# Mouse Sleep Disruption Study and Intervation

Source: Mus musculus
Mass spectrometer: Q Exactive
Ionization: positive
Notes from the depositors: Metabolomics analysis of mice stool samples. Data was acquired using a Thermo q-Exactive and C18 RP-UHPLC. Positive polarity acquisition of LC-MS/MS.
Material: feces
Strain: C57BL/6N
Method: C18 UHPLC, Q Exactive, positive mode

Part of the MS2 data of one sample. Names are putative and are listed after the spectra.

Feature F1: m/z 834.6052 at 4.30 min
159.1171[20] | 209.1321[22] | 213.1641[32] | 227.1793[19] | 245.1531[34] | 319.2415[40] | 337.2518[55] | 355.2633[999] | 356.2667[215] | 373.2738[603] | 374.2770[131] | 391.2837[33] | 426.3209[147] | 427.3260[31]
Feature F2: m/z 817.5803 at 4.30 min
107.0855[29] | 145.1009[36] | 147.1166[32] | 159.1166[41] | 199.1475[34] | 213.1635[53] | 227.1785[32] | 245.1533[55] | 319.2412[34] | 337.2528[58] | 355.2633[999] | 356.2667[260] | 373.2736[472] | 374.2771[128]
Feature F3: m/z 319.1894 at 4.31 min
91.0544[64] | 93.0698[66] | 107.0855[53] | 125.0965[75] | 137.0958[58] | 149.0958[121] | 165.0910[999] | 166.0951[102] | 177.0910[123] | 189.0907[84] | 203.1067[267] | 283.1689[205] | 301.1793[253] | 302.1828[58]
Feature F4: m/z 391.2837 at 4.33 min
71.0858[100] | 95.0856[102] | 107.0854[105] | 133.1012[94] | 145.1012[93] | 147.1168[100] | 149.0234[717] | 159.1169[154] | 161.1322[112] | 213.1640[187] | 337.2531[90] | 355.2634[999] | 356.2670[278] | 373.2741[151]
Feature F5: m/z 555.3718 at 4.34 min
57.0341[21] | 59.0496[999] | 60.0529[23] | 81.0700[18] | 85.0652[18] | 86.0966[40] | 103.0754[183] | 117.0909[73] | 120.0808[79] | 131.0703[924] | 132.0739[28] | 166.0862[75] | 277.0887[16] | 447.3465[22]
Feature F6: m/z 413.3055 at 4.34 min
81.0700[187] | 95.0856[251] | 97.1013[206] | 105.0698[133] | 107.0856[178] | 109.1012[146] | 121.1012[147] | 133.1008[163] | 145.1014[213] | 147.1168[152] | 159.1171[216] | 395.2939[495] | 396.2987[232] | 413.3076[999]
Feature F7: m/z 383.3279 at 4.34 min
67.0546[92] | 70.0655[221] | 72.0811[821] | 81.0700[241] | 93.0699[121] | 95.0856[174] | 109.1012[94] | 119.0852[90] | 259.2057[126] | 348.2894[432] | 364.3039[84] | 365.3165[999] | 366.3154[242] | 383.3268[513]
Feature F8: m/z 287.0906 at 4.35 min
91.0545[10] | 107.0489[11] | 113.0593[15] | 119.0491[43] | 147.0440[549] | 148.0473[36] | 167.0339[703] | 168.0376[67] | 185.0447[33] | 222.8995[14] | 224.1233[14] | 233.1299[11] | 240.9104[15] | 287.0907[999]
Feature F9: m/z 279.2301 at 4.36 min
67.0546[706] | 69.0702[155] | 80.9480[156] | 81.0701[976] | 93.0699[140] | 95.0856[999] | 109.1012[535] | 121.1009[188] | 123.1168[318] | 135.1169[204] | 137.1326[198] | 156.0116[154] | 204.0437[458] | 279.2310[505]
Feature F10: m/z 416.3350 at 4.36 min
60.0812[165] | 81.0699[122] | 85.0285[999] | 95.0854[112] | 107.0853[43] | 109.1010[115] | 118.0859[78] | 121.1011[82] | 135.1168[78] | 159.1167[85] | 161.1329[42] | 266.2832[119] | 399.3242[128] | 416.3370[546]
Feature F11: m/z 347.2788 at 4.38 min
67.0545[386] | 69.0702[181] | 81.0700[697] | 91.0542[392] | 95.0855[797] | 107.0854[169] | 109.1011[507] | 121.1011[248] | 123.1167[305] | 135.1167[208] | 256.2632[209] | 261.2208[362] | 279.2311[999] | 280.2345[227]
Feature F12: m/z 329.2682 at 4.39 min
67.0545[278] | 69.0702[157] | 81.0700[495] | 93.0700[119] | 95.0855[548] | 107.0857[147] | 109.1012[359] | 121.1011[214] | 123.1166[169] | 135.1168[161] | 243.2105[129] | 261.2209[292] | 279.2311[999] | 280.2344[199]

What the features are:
F1 (834.6052): The ion is C48H84NO10+.
Peak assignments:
426.3209 C24H44NO5+
373.2738 C24H37O3+
355.2633 C24H35O2+
337.2518 C24H33O+
F2 (817.5803): The ion is C48H81O10+. Class: Steroids and steroid derivatives.
Candidates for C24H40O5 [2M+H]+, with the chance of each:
cholic acid, CC(CCC(=O)O)C1CCC2C3C(O)CC4CC(O)CCC4(C)C3CC(O)C12C 30%
not listed 70%
Peak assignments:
373.2736 C24H37O3+
355.2633 C24H35O2+
337.2528 C24H33O+
245.1533 C16H21O2+
213.1635 C16H21+
159.1166 C12H15+
F3 (319.1894): The ion is C19H27O4+.
Peak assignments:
301.1793 C19H25O3+ loss of H2O
283.1689 C19H23O2+ loss of 2 H2O
203.1067 C13H15O2+
189.0907 C12H13O2+
177.0910 C11H13O2+
165.0910 C10H13O2+
149.0958 C10H13O+
137.0958 C9H13O+
125.0965 C8H13O+
107.0855 C8H11+
93.0698 C7H9+
91.0544 C7H7+
F4 (391.2837): The ion is C24H39O4+. Class: Steroids and steroid derivatives.
Peak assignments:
373.2741 C24H37O3+ loss of H2O
355.2634 C24H35O2+ loss of 2 H2O
337.2531 C24H33O+ loss of 3 H2O
213.1640 C16H21+
161.1322 C12H17+
159.1169 C12H15+
149.0234 C8H5O3+
147.1168 C11H15+
145.1012 C11H13+
133.1012 C10H13+
107.0854 C8H11+
95.0856 C7H11+
71.0858 C5H11+
F5 (555.3718): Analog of PPG (9) (CC(O)COC(C)COC(C)COC(C)COC(C)COC(C)COC(C)COC(C)COC(C)CO); mass difference +13.9793, +O -H2. Formula C27H54O11, [M+H]+. Suggests CH2 oxidized to a carbonyl. The link is tentative.
Peak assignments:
131.0703 C6H11O3+
117.0909 C6H13O2+
59.0496 C3H7O+
57.0341 C3H5O+
F6 (413.3055): The ion is C27H41O3+. Class: Steroids and steroid derivatives.
Peak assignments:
413.3076 precursor
395.2939 C27H39O2+ loss of H2O
159.1171 C12H15+
147.1168 C11H15+
145.1014 C11H13+
133.1008 C10H13+
121.1012 C9H13+
109.1012 C8H13+
107.0856 C8H11+
105.0698 C8H9+
97.1013 C7H13+
95.0856 C7H11+
81.0700 C6H9+
F7 (383.3279): Ion C22H43N2O3+, likely [M+H]+ of C22H42N2O3; structure open.
Peak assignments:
383.3268 precursor
365.3165 C22H41N2O2+ loss of H2O
348.2894 C22H38NO2+ loss of H2O + NH3
119.0852 C9H11+
109.1012 C8H13+
95.0856 C7H11+
93.0699 C7H9+
81.0700 C6H9+
72.0811 C4H10N+
70.0655 C4H8N+
67.0546 C5H7+
F8 (287.0906): [M+H]+ of Sakuranetin (C16H14O5); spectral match. COc1cc(O)c2c(c1)OC(c1ccc(O)cc1)CC2=O. Class: Phenylpropanoids and polyketides / Flavonoids.
Peak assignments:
287.0907 precursor
167.0339 C8H7O4+
147.0440 C9H7O2+
119.0491 C8H7O+
107.0489 C7H7O+
91.0545 C7H7+ benzyl/tropylium
F9 (279.2301): The ion is C18H31O2+. Class: Fatty Acyls.
Peak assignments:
279.2310 precursor
137.1326 C10H17+
135.1169 C10H15+
123.1168 C9H15+
121.1009 C9H13+
109.1012 C8H13+
95.0856 C7H11+
93.0699 C7H9+
81.0701 C6H9+
69.0702 C5H9+
67.0546 C5H7+
F10 (416.3350): Lipid: CAR 16:0;O (C23H45NO5, [M+H]+).
Peak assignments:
416.3370 precursor
266.2832 C18H36N+
161.1329 C12H17+
159.1167 C12H15+
135.1168 C10H15+
121.1011 C9H13+
118.0859 C5H12NO2+
109.1010 C8H13+
107.0853 C8H11+
95.0854 C7H11+
85.0285 C4H5O2+
81.0699 C6H9+
60.0812 C3H10N+
F11 (347.2788): Ion C19H39O5+, likely [M+H]+ of C19H38O5; structure open. Class: Fatty Acyls.
Candidates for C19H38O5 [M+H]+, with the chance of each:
methyl 9,10,18-trihydroxyoctadecanoate, COC(=O)CCCCCCCC(O)C(O)CCCCCCCCO 4%
9,18-dihydroxy-10-methoxyoctadecanoic acid, COC(CCCCCCCCO)C(O)CCCCCCCC(=O)O 4%
10,18-dihydroxy-9-methoxyoctadecanoic acid, COC(CCCCCCCC(=O)O)C(O)CCCCCCCCO 4%
not listed 88%
Peak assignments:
279.2311 C18H31O2+ loss of CH8O3
261.2208 C18H29O+ loss of CH10O4
135.1167 C10H15+
123.1167 C9H15+
121.1011 C9H13+
109.1011 C8H13+
107.0854 C8H11+
95.0855 C7H11+
91.0542 C7H7+
81.0700 C6H9+
69.0702 C5H9+
67.0545 C5H7+
F12 (329.2682): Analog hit: FA 18:1;O methyl ester | [M+H-H2O]+ | delta +34.0055 | +H2O2. Ion formula C19H37O4+. The link is tentative.
Peak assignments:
279.2311 C18H31O2+ loss of CH6O2
135.1168 C10H15+
123.1166 C9H15+
121.1011 C9H13+
109.1012 C8H13+
107.0857 C8H11+
95.0855 C7H11+
93.0700 C7H9+
81.0700 C6H9+
69.0702 C5H9+
67.0545 C5H7+
